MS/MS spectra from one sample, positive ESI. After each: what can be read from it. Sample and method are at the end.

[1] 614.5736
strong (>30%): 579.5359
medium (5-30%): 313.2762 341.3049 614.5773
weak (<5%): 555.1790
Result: Assigned ions: 579.5359 C37H71O4+, 341.3049 C21H41O3+, 313.2762 C19H37O3+. Fragments are those of a diacylglycerol. Mass fits DG 16:0_18:0, C37H72O5, as [M+NH4]+. Elutes at 8.4 min.

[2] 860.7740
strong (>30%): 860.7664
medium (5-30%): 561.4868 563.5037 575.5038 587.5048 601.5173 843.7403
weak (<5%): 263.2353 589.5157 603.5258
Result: triacylglycerol; TG 51:3; C54H98O6; [M+NH4]+. Elutes at 8.4 min.

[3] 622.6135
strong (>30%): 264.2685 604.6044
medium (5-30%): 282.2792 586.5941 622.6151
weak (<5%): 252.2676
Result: Lipid: Cer 18:1;O2/22:0 (C40H79NO3, [M+H]+). Elutes at 8.5 min.

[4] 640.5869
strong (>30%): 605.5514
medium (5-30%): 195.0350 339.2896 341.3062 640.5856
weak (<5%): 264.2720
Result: diacylglycerol; DG 18:0_18:1; C39H74O5; [M+NH4]+. Elutes at 8.5 min.

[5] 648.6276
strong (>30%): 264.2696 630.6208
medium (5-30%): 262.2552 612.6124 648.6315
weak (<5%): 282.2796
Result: Fragment formulas: 630.6208 C42H80NO2+, 612.6124 C42H78NO+, 264.2696 C18H34N+, 262.2552 C18H32N+. Fragments are those of a ceramide. Mass fits Cer 42:2;O2, C42H81NO3, as [M+H]+. Elutes at 8.5 min.

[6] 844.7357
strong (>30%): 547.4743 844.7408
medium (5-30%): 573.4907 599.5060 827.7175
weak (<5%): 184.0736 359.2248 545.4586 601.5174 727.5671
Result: triacylglycerol; TG 50:4; C53H94O6; [M+NH4]+. Elutes at 8.5 min.

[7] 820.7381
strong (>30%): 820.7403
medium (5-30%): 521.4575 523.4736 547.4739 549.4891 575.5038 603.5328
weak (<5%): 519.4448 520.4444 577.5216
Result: Fragments: 575.5038 C37H67O4+, 547.4739 C35H63O4+. [M+NH4]+ of TG 48:2, C51H94O6 (rule-based lipid annotation). Only the total of carbons and double bonds is known. Elutes at 8.6 min.

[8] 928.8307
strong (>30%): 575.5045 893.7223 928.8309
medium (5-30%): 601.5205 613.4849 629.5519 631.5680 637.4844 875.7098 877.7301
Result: Fragments: 631.5680 C41H75O4+, 629.5519 C41H73O4+, 601.5205 C39H69O4+, 575.5045 C37H67O4+. Level 3: TG 56:4 | C59H106O6 | [M+NH4]+. Elutes at 8.7 min.

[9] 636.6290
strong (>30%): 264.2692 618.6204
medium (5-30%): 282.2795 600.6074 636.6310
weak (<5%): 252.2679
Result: Fragments: 618.6204 C41H80NO2+, 264.2692 C18H34N+. Lipid: Cer 18:1;O2/23:0 (C41H81NO3, [M+H]+). Elutes at 8.7 min.

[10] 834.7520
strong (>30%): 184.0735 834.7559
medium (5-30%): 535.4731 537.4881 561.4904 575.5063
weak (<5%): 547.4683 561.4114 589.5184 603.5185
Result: Assigned ions: 575.5063 C37H67O4+, 561.4904 C36H65O4+, 537.4881 C34H65O4+, 535.4731 C34H63O4+. Lipid: TG 49:2 (C52H96O6, [M+NH4]+). Elutes at 8.7 min.

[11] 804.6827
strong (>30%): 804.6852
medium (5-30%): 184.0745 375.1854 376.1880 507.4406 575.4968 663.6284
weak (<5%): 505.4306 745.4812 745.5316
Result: Lipid: PC O-38:0 (C46H94NO7P, [M+H]+). Elutes at 8.7 min.

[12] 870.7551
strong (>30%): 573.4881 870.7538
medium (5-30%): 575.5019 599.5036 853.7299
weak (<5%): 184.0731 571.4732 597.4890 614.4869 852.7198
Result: Lipid: TG 52:5 (C55H96O6, [M+NH4]+). Only the total of carbons and double bonds is known. Elutes at 8.9 min.

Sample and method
Species named by the depositors: Homo sapiens/Rattus norvegicus
Method: QTOF positive mode
Data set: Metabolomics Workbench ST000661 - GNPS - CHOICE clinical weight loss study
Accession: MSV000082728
